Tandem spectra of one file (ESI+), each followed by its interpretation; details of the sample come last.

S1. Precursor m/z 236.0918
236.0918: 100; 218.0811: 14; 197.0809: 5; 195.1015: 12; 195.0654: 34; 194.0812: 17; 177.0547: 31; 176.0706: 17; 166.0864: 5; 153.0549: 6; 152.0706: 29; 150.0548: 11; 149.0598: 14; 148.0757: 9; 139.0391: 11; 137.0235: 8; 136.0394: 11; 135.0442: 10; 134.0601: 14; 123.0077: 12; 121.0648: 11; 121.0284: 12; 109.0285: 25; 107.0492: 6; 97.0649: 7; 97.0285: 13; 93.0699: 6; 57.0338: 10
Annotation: The ion is C12H14NO4+. RT 2.7 min.
Annotated peaks: 57.0338 = C3H5O+; 93.0699 = C7H9+; 97.0285 = C5H5O2+; 97.0649 = C6H9O+; 107.0492 = C7H7O+; 109.0285 = C6H5O2+; 121.0284 = C7H5O2+; 121.0648 = C8H9O+; 134.0601 = C8H8NO+; 135.0442 = C8H7O2+; 136.0394 = C7H6NO2+; 137.0235 = C7H5O3+ (C5H9NO lost); 139.0391 = C7H7O3+ (C5H7NO lost); 148.0757 = C9H10NO+ (C3H4O3 lost); 149.0598 = C9H9O2+ (C3H5NO2 lost); 150.0548 = C8H8NO2+ (C4H6O2 lost); 152.0706 = C8H10NO2+ (C4H4O2 lost); 153.0549 = C8H9O3+ (C4H5NO lost); 166.0864 = C9H12NO2+ (C3H2O2 lost); 176.0706 = C10H10NO2+ (C2H4O2 lost); 177.0547 = C10H9O3+ (C2H5NO lost); 194.0812 = C10H12NO3+ (C2H2O lost); 195.0654 = C10H11O4+ (C2H3N lost); 197.0809 = C10H13O4+ (C2HN lost); 218.0811 = C12H12NO3+ (H2O lost); 236.0918 = precursor

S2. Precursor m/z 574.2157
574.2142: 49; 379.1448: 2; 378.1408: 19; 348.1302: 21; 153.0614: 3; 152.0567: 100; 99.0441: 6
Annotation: Unknown. RT 2.8 min.

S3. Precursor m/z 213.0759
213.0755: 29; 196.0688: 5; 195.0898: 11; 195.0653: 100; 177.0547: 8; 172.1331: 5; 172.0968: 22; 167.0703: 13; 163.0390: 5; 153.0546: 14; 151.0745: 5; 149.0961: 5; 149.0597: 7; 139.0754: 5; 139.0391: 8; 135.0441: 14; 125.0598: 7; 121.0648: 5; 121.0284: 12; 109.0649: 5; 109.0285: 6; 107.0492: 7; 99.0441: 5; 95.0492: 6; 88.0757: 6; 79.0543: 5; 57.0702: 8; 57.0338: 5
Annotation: Ion C10H13O5+, likely [M+H]+ of C10H12O5; structure open. RT 2.8 min.
Annotated peaks: 57.0338 = C3H5O+; 57.0702 = C4H9+; 79.0543 = C6H7+; 95.0492 = C6H7O+; 99.0441 = C5H7O2+; 107.0492 = C7H7O+; 109.0285 = C6H5O2+; 109.0649 = C7H9O+; 121.0284 = C7H5O2+ (C3H8O3 lost); 121.0648 = C8H9O+ (C2H4O4 lost); 125.0598 = C7H9O2+ (C3H4O3 lost); 135.0441 = C8H7O2+ (C2H6O3 lost); 139.0391 = C7H7O3+ (C3H6O2 lost); 139.0754 = C8H11O2+ (C2H2O3 lost); 149.0597 = C9H9O2+ (CH2O2 + H2O lost); 151.0745 = C9H11O2+ (CH2O3 lost); 153.0546 = C8H9O3+ (C2H4O2 lost); 163.0390 = C9H7O3+ (CH6O2 lost); 167.0703 = C9H11O3+ (CH2O2 lost); 177.0547 = C10H9O3+ (2 H2O lost); 195.0653 = C10H11O4+ (H2O lost); 213.0755 = precursor

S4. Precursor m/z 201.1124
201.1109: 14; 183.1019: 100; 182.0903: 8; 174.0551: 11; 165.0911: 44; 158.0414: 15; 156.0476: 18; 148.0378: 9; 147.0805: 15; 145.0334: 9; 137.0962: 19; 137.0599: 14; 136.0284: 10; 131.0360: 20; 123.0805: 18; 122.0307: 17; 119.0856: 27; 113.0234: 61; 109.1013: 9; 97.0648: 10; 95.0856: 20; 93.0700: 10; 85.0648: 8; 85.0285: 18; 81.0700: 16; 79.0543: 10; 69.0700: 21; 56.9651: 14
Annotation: The ion is C10H17O4+. RT 2.7 min.
Annotated peaks: 69.0700 = C5H9+; 79.0543 = C6H7+; 81.0700 = C6H9+; 85.0285 = C4H5O2+; 85.0648 = C5H9O+; 93.0700 = C7H9+; 95.0856 = C7H11+; 97.0648 = C6H9O+; 109.1013 = C8H13+ (C2H4O4 lost); 113.0234 = C5H5O3+ (C5H12O lost); 119.0856 = C9H11+ (CH6O4 lost); 123.0805 = C8H11O+ (C2H6O3 lost); 137.0599 = C8H9O2+ (C2H8O2 lost); 137.0962 = C9H13O+ (CH2O2 + H2O lost); 147.0805 = C10H11O+ (3 H2O lost); 165.0911 = C10H13O2+ (2 H2O lost); 183.1019 = C10H15O3+ (H2O lost); 201.1109 = precursor

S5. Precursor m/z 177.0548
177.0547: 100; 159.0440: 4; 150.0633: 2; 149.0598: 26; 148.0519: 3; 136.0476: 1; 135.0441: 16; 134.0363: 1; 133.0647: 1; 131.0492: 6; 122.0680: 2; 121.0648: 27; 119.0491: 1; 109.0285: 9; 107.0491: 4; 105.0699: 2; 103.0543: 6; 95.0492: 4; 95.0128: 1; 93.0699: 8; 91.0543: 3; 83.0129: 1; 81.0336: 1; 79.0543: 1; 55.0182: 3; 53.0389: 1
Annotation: The ion is C10H9O3+. RT 2.8 min.
Annotated peaks: 55.0182 = C3H3O+; 79.0543 = C6H7+ (C4H2O3 lost); 81.0336 = C5H5O+ (C5H4O2 lost); 91.0543 = C7H7+ (C3H2O3 lost); 93.0699 = C7H9+ (C3O3 lost); 95.0492 = C6H7O+ (C4H2O2 lost); 103.0543 = C8H7+ (C2H2O3 lost); 105.0699 = C8H9+ (C2O3 lost); 107.0491 = C7H7O+ (C3H2O2 lost); 109.0285 = C6H5O2+ (C4H4O lost); 121.0648 = C8H9O+ (C2O2 lost); 131.0492 = C9H7O+ (CH2O2 lost); 135.0441 = C8H7O2+ (C2H2O lost); 148.0519 = C9H8O2+•; 149.0598 = C9H9O2+ (CO lost); 159.0440 = C10H7O2+ (H2O lost); 177.0547 = precursor

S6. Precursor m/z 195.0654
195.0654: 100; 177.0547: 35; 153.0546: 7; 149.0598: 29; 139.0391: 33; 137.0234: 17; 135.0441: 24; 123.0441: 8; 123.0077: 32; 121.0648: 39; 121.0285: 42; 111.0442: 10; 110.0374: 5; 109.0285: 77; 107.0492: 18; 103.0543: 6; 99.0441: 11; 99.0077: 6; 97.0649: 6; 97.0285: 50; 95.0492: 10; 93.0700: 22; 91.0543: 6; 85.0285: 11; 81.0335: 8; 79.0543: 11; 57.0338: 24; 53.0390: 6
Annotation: The ion is C10H11O4+. RT 2.8 min.
Annotated peaks: 53.0390 = C4H5+; 57.0338 = C3H5O+; 79.0543 = C6H7+; 81.0335 = C5H5O+; 85.0285 = C4H5O2+; 91.0543 = C7H7+; 93.0700 = C7H9+; 95.0492 = C6H7O+; 97.0285 = C5H5O2+ (C5H6O2 lost); 97.0649 = C6H9O+ (C4H2O3 lost); 99.0077 = C4H3O3+ (C6H8O lost); 99.0441 = C5H7O2+ (C5H4O2 lost); 103.0543 = C8H7+ (C2H4O4 lost); 107.0492 = C7H7O+ (C3H4O3 lost); 109.0285 = C6H5O2+ (C4H6O2 lost); 111.0442 = C6H7O2+ (C4H4O2 lost); 121.0285 = C7H5O2+ (C3H6O2 lost); 121.0648 = C8H9O+ (C2H2O3 lost); 123.0441 = C7H7O2+ (C3H4O2 lost); 135.0441 = C8H7O2+ (C2H4O2 lost); 137.0234 = C7H5O3+ (C3H6O lost); 139.0391 = C7H7O3+ (C3H4O lost); 149.0598 = C9H9O2+ (CH2O2 lost); 153.0546 = C8H9O3+ (C2H2O lost); 177.0547 = C10H9O3+ (H2O lost); 195.0654 = precursor

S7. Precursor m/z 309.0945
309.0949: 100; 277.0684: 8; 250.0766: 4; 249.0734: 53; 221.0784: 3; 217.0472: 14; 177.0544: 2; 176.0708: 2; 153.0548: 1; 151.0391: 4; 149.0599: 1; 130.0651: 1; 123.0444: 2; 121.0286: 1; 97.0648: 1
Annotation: Ion C13H18NaO7+, likely [M+Na]+ of C13H18O7; structure open. RT 2.8 min.
Annotated peaks: 151.0391 = C8H7O3+; 177.0544 = C10H9O3+; 217.0472 = C10H10NaO4+ (C3H8O3 lost); 221.0784 = C10H14NaO4+ (C3H4O3 lost); 249.0734 = C11H14NaO5+ (C2H4O2 lost); 277.0684 = C12H14NaO6+ (CH4O lost); 309.0949 = precursor

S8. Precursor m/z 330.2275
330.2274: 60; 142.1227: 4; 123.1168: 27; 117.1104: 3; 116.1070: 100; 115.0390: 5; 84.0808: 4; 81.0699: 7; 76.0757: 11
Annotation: Ion C17H32NO5+, likely [M+H]+ of C17H31NO5; structure open. Likely class: Fatty Acyls. RT 2.7 min.
Annotated peaks: 76.0757 = C3H10NO+; 81.0699 = C6H9+; 84.0808 = C5H10N+; 115.0390 = C5H7O3+; 116.1070 = C6H14NO+; 123.1168 = C9H15+; 330.2274 = precursor
Candidates for C17H31NO5 [M+H]+, with the chance of each: COCCN1C(C)(C)CC(OC(=O)CCCC(=O)O)CC1(C)C (in silico): 0.09; COCCN1C(C)(C)CC(OC(=O)CCC(=O)OC)CC1(C)C (in silico): 0.06; something else: 0.85

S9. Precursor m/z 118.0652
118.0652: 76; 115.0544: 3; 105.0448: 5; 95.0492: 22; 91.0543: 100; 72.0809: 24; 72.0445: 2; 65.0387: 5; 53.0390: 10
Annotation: The ion is C8H8N+. RT 2.8 min.
Annotated peaks: 53.0390 = C4H5+ (C4H3N lost); 65.0387 = C5H5+ (C3H3N lost); 91.0543 = C7H7+ (HCN lost); 118.0652 = precursor

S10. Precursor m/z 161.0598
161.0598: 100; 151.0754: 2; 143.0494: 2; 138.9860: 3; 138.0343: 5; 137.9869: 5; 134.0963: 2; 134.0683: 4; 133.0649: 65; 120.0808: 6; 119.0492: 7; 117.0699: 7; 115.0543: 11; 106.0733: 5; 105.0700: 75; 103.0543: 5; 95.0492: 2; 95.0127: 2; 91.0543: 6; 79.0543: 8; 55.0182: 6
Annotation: The ion is C10H9O2+. RT 2.7 min.
Annotated peaks: 55.0182 = C3H3O+; 79.0543 = C6H7+ (C4H2O2 lost); 91.0543 = C7H7+ (C3H2O2 lost); 103.0543 = C8H7+ (C2H2O2 lost); 105.0700 = C8H9+ (C2O2 lost); 115.0543 = C9H7+ (CH2O2 lost); 117.0699 = C9H9+ (CO2 lost); 119.0492 = C8H7O+ (C2H2O lost); 133.0649 = C9H9O+ (CO lost); 161.0598 = precursor

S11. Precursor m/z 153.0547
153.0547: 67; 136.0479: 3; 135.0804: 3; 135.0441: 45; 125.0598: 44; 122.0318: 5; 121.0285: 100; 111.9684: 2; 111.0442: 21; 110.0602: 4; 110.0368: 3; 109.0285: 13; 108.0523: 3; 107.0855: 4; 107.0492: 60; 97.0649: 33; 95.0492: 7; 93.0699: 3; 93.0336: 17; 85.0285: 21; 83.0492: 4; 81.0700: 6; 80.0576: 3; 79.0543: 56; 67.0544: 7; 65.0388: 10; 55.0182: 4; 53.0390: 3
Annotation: The ion is C8H9O3+. RT 2.7 min.
Annotated peaks: 65.0388 = C5H5+ (C3H4O3 lost); 67.0544 = C5H7+ (C3H2O3 lost); 79.0543 = C6H7+ (C2H2O3 lost); 81.0700 = C6H9+ (C2O3 lost); 83.0492 = C5H7O+ (C3H2O2 lost); 85.0285 = C4H5O2+ (C4H4O lost); 93.0336 = C6H5O+ (C2H4O2 lost); 95.0492 = C6H7O+ (C2H2O2 lost); 97.0649 = C6H9O+ (C2O2 lost); 107.0492 = C7H7O+ (CH2O2 lost); 109.0285 = C6H5O2+ (C2H4O lost); 111.0442 = C6H7O2+ (C2H2O lost); 121.0285 = C7H5O2+ (CH4O lost); 125.0598 = C7H9O2+ (CO lost); 135.0441 = C8H7O2+ (H2O lost); 153.0547 = precursor

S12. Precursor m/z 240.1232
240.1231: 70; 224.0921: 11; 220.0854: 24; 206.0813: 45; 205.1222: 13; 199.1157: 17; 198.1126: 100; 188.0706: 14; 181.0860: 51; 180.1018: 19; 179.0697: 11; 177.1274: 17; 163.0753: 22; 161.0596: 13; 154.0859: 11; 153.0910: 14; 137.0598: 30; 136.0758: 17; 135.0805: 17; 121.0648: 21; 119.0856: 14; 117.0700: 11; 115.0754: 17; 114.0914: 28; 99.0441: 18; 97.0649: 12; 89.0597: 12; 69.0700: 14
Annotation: Ion C12H18NO4+, likely [M+H]+ of C12H17NO4; structure open. RT 2.8 min.
Annotated peaks: 69.0700 = C5H9+; 89.0597 = C4H9O2+; 97.0649 = C6H9O+; 99.0441 = C5H7O2+; 114.0914 = C6H12NO+; 115.0754 = C6H11O2+; 117.0700 = C9H9+; 119.0856 = C9H11+; 121.0648 = C8H9O+; 135.0805 = C9H11O+; 136.0758 = C8H10NO+; 137.0598 = C8H9O2+; 153.0910 = C9H13O2+ (C3H5NO2 lost); 154.0859 = C8H12NO2+ (C4H6O2 lost); 161.0596 = C10H9O2+ (C2H9NO2 lost); 163.0753 = C10H11O2+ (C2H7NO2 lost); 179.0697 = C10H11O3+ (C2H7NO lost); 180.1018 = C10H14NO2+ (C2H4O2 lost); 181.0860 = C10H13O3+ (C2H5NO lost); 188.0706 = C11H10NO2+ (CH8O2 lost); 198.1126 = C10H16NO3+ (C2H2O lost); 206.0813 = C11H12NO3+ (CH6O lost); 224.0921 = C11H14NO4+ (CH4 lost); 240.1231 = precursor

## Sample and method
Organism or sample type: Alternaria
Mass spectrometer: Q Exactive
Method: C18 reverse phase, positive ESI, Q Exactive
Material: fungal culture extract
Time: 3 weeks
Extract: ethyl acetate
Project: Chemical and Genetic Fungal Diversity
